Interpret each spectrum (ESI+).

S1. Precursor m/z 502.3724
over 25%: 71.0864 [C5H11+]	86.0971	89.0604	121.0652 [C8H9O+]	125.0002	133.0863	163.0157	359.2068 [C18H31O7+]	485.3484 [C27H49O7+ (NH3 lost)]
5 to 25%: 59.0613	71.0738	81.0708 [C6H9+]	85.1020 [C6H13+]	147.0809 [C10H11O+]	165.0913 [C10H13O2+]	247.2054 [C17H27O+]	291.2331	443.2559
-> The ion is C27H52NO7+. RT = 3.6 min

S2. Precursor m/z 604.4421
over 25%: 59.0613	71.0863 [C5H11+]	85.1019 [C6H13+]	88.1128	89.0604	121.0653 [C8H9O+]	133.0863	587.4147 [C32H59O9+ (NH3 lost)]	604.4442 [C32H62NO9+ precursor]
5 to 25%: 57.0708 [C4H9+]	87.0450 [C4H7O2+]	104.1077	165.0912 [C10H13O2+]	177.1126	184.0732	261.2218 [C18H29O+]	305.2484 [C20H33O2+]	447.2608 [C22H39O9+]
-> The ion is C32H62NO9+. RT = 3.6 min

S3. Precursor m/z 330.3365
over 25%: 330.3369 [C20H44NO2+ precursor]
5 to 25%: 70.0659	88.0764	106.0868	312.3265 [C20H42NO+ (H2O lost)]
up to 5%: 57.0708 [C4H9+]	71.0862 [C5H11+]	85.1018 [C6H13+]	91.9292	102.0920	313.3304
-> The ion is C20H44NO2+. RT = 3.7 min

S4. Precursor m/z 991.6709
over 25%: 104.1075 [C5H14NO+]	184.0735	496.3404	991.6730 [C48H101N2O14P2+ precursor]
5 to 25%: 86.0971 [C5H12N+]	125.0001	478.3297 [C24H49NO6P+]	497.3435
up to 5%: 105.1109	185.0770	313.2739	599.4382
-> The ion is C48H101N2O14P2+. Likely class: Glycerophospholipids. RT = 3.8 min

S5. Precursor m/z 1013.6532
over 25%: 104.1075 [C5H14NO+]	459.2486	518.3226	1013.6557 [C48H100N2NaO14P2+ precursor]
5 to 25%: 86.0971 [C5H12N+]	146.9819	313.2740	460.2523	519.3256
up to 5%: 105.1108
-> The ion is C48H100N2NaO14P2+. Likely class: Glycerophospholipids. RT = 3.8 min

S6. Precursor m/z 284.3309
over 25%: 284.3314 [C19H42N+ precursor]
5 to 25%: 60.0816 [C3H10N+]
up to 5%: 57.0707 [C4H9+]	69.0707 [C5H9+]	71.0862 [C5H11+]	85.1018 [C6H13+]	95.0858
-> Ion C19H42N+, likely [M]+ of C19H42N; structure open. Likely class: Organonitrogen compounds. RT = 3.8 min.
Possible structures for C19H42N [M]+ (probability): cetrimonium, CCCCCCCCCCCCCCCC[N+](C)(C)C: 0.18 | something else: 0.82

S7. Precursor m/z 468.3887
over 25%: 89.0604	104.1076	133.0862	283.1756 [C12H27O7+]
5 to 25%: 59.0613	71.0863 [C5H11+]	91.9315	177.1127	184.0738	284.1791
up to 5%: 57.0707	85.1021	86.0972	87.0449	90.0639	124.9997	129.0552	451.3625
-> The ion is C24H54NO7+. RT = 3.8 min

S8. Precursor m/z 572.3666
over 25%: 104.1076 [C5H14NO+]	184.0737	572.3731 [C30H55NO7P+ precursor]
5 to 25%: 60.0817 [C3H10N+]	86.0972 [C5H12N+]	125.0001 [C2H6O4P+]
up to 5%: 91.9280	554.3620
-> Lipid LPC 22:4 (C30H54NO7P, [M+H]+); chains and positions are not fixed. RT = 3.9 min

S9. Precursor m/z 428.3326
over 25%: 71.0864 [C5H11+]	85.1019 [C6H13+]	89.0603	121.0652 [C8H9O+]	165.0912 [C10H13O2+]	271.1542 [C14H23O5+]
5 to 25%: 57.0708 [C4H9+]	59.0613	85.0291 [C4H5O2+]	91.9287	133.0863	272.1581	411.3099 [C24H43O5+ (NH3 lost)]	412.3143
up to 5%: 88.1130	93.0703 [C7H9+]	144.1022	405.6573
-> Ion C24H46NO5+, likely [M+NH4]+ of C24H42O5; structure open. RT = 3.9 min

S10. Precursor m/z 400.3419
over 25%: 85.0291 [C4H5O2+]	400.3411 [C23H46NO4+ precursor]
5 to 25%: 60.0817 [C3H10N+]
up to 5%: 86.0324	144.1021	341.2687
-> The ion is C23H46NO4+. Likely class: Fatty Acyls. RT = 3.9 min

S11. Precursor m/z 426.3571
over 25%: 85.0291 [C4H5O2+]	426.3584 [C25H48NO4+ precursor]
5 to 25%: 60.0816 [C3H10N+]
up to 5%: 59.0613	88.1127 [C5H14N+]	144.1018
-> The ion is C25H48NO4+. Likely class: Fatty Acyls. RT = 3.9 min

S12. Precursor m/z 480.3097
over 25%: 339.2897 [C21H39O3+]
5 to 25%: 59.0613	67.0550 [C5H7+]	69.0707 [C5H9+]	81.0706 [C6H9+]	83.0862 [C6H11+]	93.0704 [C7H9+]	95.0861 [C7H11+]	97.1018 [C7H13+]	121.1015 [C9H13+]	135.1170 [C10H15+]	255.1565	340.2937
up to 5%: 55.0551	57.0343 [C3H5O+]	57.0708 [C4H9+]	109.1016 [C8H13+]	367.2809
-> lysophosphatidylethanolamine; LPE 18:1; C23H46NO7P; [M+H]+. The chain is known only by its carbons and double bonds. RT = 4.0 min

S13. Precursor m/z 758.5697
over 25%: 59.0613	91.0583	184.0734	299.0620
5 to 25%: 73.0291 [C3H5O2+]	73.0476	86.0971 [C5H12N+]	88.1126 [C5H14N+]	89.0603	91.9273	91.9328	104.1071 [C5H14NO+]	125.0006 [C2H6O4P+]	167.0562	225.0432	239.0957	359.0280	503.1086
-> Level 3: PC 34:2 | C42H80NO8P | [M+H]+. Sum composition; the individual chains are not resolved. RT = 4.0 min

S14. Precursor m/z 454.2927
over 25%: 313.2740 [C19H37O3+]
5 to 25%: 57.0708 [C4H9+]	62.0609 [C2H8NO+]	71.0863 [C5H11+]	81.0706 [C6H9+]	85.1019 [C6H13+]	95.0861 [C7H11+]	155.0108 [C3H8O5P+]	282.2798 [C18H36NO+]	314.2772	393.2393 [C19H38O6P+ (C2H7NO lost)]	413.2681 [C19H42O7P+ (C2H3N lost)]	436.2835 [C21H43NO6P+ (H2O lost)]	454.2939 [C21H45NO7P+ precursor]
up to 5%: 59.0612	69.0706	83.0864 [C6H11+]	109.1020
-> [M+H]+ of LPE 16:0, C21H44NO7P (rule-based lipid annotation). RT = 4.0 min

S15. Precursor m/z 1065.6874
over 25%: 104.1076 [C5H14NO+]	485.2643	544.3377	1065.6869 [C52H104N2NaO14P2+ precursor]
5 to 25%: 86.0971 [C5H12N+]	91.9306	146.9819	339.2899	486.2673	545.3444
up to 5%: 105.1109	184.0741	544.2563
-> The ion is C52H104N2NaO14P2+. Likely class: Glycerophospholipids. RT = 4.0 min

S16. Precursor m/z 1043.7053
over 25%: 104.1076 [C5H14NO+]	184.0737	522.3563	1043.7007 [C52H105N2O14P2+ precursor]
5 to 25%: 86.0971 [C5H12N+]	125.0002 [C2H6O4P+]	504.3448	523.3604
up to 5%: 105.1110	185.0770
-> The ion is C52H105N2O14P2+. Likely class: Glycerophospholipids. RT = 4.0 min

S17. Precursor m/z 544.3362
over 25%: 104.1076 [C5H14NO+]	485.2649 [C23H43NaO7P+ (C3H9N lost)]	544.3385 [C26H52NNaO7P+ precursor]
5 to 25%: 86.0972 [C5H12N+]	146.9820 [C2H5NaO4P+]	339.2897	486.2679
up to 5%: 53.9189	60.0817	69.0708	71.0738	95.0862 [C7H11+]	105.1108	184.0736	340.2931
-> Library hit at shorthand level: LPC 18:1 | C26H52NO7P | [M+Na]+. The chain is known only by its carbons and double bonds. Class: lysophosphatidylcholine. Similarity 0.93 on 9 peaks. Co-elutes with S15, which gives this ion as a fragment: possibly formed in the source. RT = 4.0 min

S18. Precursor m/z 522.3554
over 25%: 86.0971 [C5H12N+]	104.1075 [C5H14NO+]	184.0736	522.3563 [C26H53NO7P+ precursor]
5 to 25%: 60.0816 [C3H10N+]	125.0002 [C2H6O4P+]	504.3462 [C26H51NO6P+ (H2O lost)]
up to 5%: 58.0402	71.0737	105.1112	185.0770
-> Level 3: LPC 18:1 | C26H52NO7P | [M+H]+. RT = 4.1 min

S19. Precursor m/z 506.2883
over 25%: 103.0395 [C4H7O3+]
5 to 25%: 59.0612	71.0865 [C5H11+]	91.9325	155.0263 [C8H8ClO+]	281.1677 [C17H26ClO+]	325.1935 [C19H30ClO2+]	365.3065 [C23H41O3+]	506.2880 [C25H45ClNO7+ precursor]
up to 5%: 57.0707	69.0705	85.1018 [C6H13+]	89.0605	104.0432
-> Ion C25H45ClNO7+, likely [M+NH4]+ of C25H41ClO7; structure open. Likely class: Benzene and substituted derivatives. RT = 4.2 min.
Possible structures for C25H41ClO7 [M+NH4]+ (probability): CCCCCCCCCc1ccc(OCCOCCOCCOCCOCC(=O)O)c(Cl)c1 (in silico): 0.13 | something else: 0.87

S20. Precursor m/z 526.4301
over 25%: 59.0612	89.0603	133.0862	315.1278	327.2017 [C14H31O8+]	509.2439
5 to 25%: 57.0708 [C4H9+]	71.0863 [C5H11+]	177.1119	316.1316	328.2041	510.2490	526.4379 [C27H60NO8+ precursor]
up to 5%: 85.1018	103.0395 [C4H7O3+]	359.1545	403.1785	509.4036 [C27H57O8+ (NH3 lost)]
-> Ion C27H60NO8+, likely [M+NH4]+ of C27H56O8; structure open. Likely class: Organooxygen compounds. RT = 4.2 min.
Possible structures for C27H56O8 [M+NH4]+ (probability): CCCCCCCCCCCCCOCCOCCOCCOCCOCCOCCOCCO: 0.19 | CCCCCCCCCCCC(C)OCCOCCOCCOCCOCCOCCOCCO (in silico): 0.10 | something else: 0.71

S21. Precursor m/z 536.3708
over 25%: 86.0971 [C5H12N+]	104.1076 [C5H14NO+]	139.0157 [C3H8O4P+]	198.0894 [C6H17NO4P+]	536.3727 [C27H55NO7P+ precursor]
5 to 25%: 59.0613	60.0816 [C3H10N+]	88.1127	102.1284	184.0733
up to 5%: 69.0707 [C5H9+]	199.0937	339.2900 [C21H39O3+]
-> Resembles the [M]+ spectrum of LPC 18:1 (m/z 522.3554); the precursor differs by +CH2. Ion formula C27H55NO7P+. Likely change: one more CH2 (methylated form or homolog). Treat the relationship as a lead only. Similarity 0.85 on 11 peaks. RT = 4.3 min

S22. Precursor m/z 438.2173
over 25%: 89.0604	102.1283	133.0863	239.1488	315.1279	421.1909 [C21H35Cl2O4+ (NH3 lost)]
5 to 25%: 59.0612	71.0865 [C5H11+]	85.1018 [C6H13+]	91.9328	103.0397 [C4H7O3+]	316.1325	359.1545 [C19H29Cl2O2+ (C2H9NO2 lost)]	421.3491	422.1953
up to 5%: 57.0707	60.0816	188.9880
-> The ion is C21H38Cl2NO4+. Likely class: Benzene and substituted derivatives. RT = 4.3 min

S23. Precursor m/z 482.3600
over 25%: 89.0604	104.1076 [C5H14NO+]	482.3607 [C24H53NO6P+ precursor]
5 to 25%: 60.0817 [C3H10N+]	86.0972 [C5H12N+]	125.0002 [C2H6O4P+]	133.0863	184.0737	283.1756
up to 5%: 57.0708 [C4H9+]	59.0613	71.0864 [C5H11+]	85.1020 [C6H13+]	105.1109	177.1123	284.1778	315.1276	465.2202
-> Level 3: C24H52NO6P | [M+H]+ | LPC O-16:0 or isomer. The spectrum gives chain length, not branching or attachment site. Class: ether lysophosphatidylcholine. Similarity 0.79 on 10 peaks. RT = 4.3 min

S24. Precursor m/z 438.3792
over 25%: 89.0604	102.1284	133.0862	239.1492 [C10H23O6+]
5 to 25%: 71.0862 [C5H11+]	103.0397 [C4H7O3+]	177.1124	240.1525	315.1281	421.1907
up to 5%: 57.0708 [C4H9+]	85.1018	90.0638	91.9292	151.0968	316.1313	421.3518 [C23H49O6+ (NH3 lost)]	422.1942
-> The ion is C23H52NO6+. Likely class: Organooxygen compounds. RT = 4.4 min

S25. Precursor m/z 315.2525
over 25%: 81.0706 [C6H9+]	121.1016 [C9H13+]	139.1120 [C9H15O+]	203.1279 [C10H19O4+]	259.1907 [C14H27O4+ (piece *OC(=O)CCCCCCCCC(=O)OCCCC)]
5 to 25%: 67.0550 [C5H7+]	69.0706 [C5H9+]	93.0705 [C7H9+]	95.0862 [C7H11+]	97.0652 [C6H9O+]	97.1017 [C7H13+]	107.0860 [C8H11+]	111.1174 [C8H15+]	149.0964 [C10H13O+]	157.1225 [C9H17O2+ (piece *CCCCC(=O)OCCCC)]	167.1066 [C10H15O2+]	185.1177 [C10H17O3+]	204.1313
-> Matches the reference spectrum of Dibutyl sebacate. Formula C18H34O4, ion [M+H]+, structure CCCCOC(=O)CCCCCCCCC(=O)OCCCC. (Fatty Acyls). RT = 4.5 min

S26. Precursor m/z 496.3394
over 25%: 86.0971 [C5H12N+]	104.1075 [C5H14NO+]	184.0736	496.3397 [C24H51NO7P+ precursor]
5 to 25%: 60.0816 [C3H10N+]	71.0863 [C5H11+]	89.0604	103.0395 [C4H7O3+]	125.0002 [C2H6O4P+]
up to 5%: 57.0708	85.1019	129.0552	133.0862	185.0773	283.1757	313.2742	315.1281	478.3306 [C24H49NO6P+ (H2O lost)]
-> lysophosphatidylcholine; LPC 16:0; C24H50NO7P; [M+H]+. RT = 4.7 min

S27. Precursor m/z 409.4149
over 25%: 58.0660 [C3H8N+]	84.0815 [C5H10N+]	123.1172 [C9H15+]	409.4157 [C26H53N2O+ precursor]
5 to 25%: 59.0612 [C2H7N2+]	74.0972 [C4H12N+]	81.0705 [C6H9+]	91.9316	270.2797 [C17H36NO+]	336.3261 [C22H42NO+ (C4H11N lost)]
up to 5%: 85.0847	89.0604	95.0861	392.3875
-> Ion C26H53N2O+, likely [M+H]+ of C26H52N2O; structure open. RT = 4.8 min.
Possible structures for C26H52N2O [M+H]+ (probability): CCCCCCCCCCCCCCCCC(=O)NC1CC(C)(C)NC(C)(C)C1 (in silico): 0.17 | something else: 0.83

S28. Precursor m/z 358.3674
over 25%: 358.3682 [C22H48NO2+ precursor]
5 to 25%: 70.0660	88.0763	106.0868	340.3578 [C22H46NO+ (H2O lost)]
up to 5%: 57.0708 [C4H9+]	71.0863 [C5H11+]	85.1016 [C6H13+]	91.9307	102.0920	314.3426 [C20H44NO+ (C2H4O lost)]	341.3623
-> The ion is C22H48NO2+. RT = 4.8 min

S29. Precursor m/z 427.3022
over 25%: 85.0291 [C4H5O2+]	427.3030 [C22H44NaO6+ precursor]
5 to 25%: 71.0863 [C5H11+]	91.9328	101.0602 [C5H9O2+]	129.0550 [C6H9O3+]
up to 5%: 57.0706 [C4H9+]	59.0611	60.0815	85.1018 [C6H13+]	88.1129	108.8807	111.0443 [C6H7O2+]	132.8386	147.0649 [C6H11O4+]	211.8864	324.3271
-> Ion C22H44NaO6+, likely [M+Na]+ of C22H44O6; structure open. Likely class: Glycerolipids. Another ion of the same compound would help confirm this. RT = 4.8 min

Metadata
Species: Homo sapiens
Instrument: Q-Exactive
Study design: Untargeted plasma lipidomics of participants with early-stage lung cancer and normal controls, to find lipid biomarkers for early detection. Runs are positive-mode LC-MS of plasma from an exploratory cohort.
Preparation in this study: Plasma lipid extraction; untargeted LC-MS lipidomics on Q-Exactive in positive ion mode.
Clinical group: normal control
Method: positive mode LC-MS, Q-Exactive
Material: plasma
Dataset: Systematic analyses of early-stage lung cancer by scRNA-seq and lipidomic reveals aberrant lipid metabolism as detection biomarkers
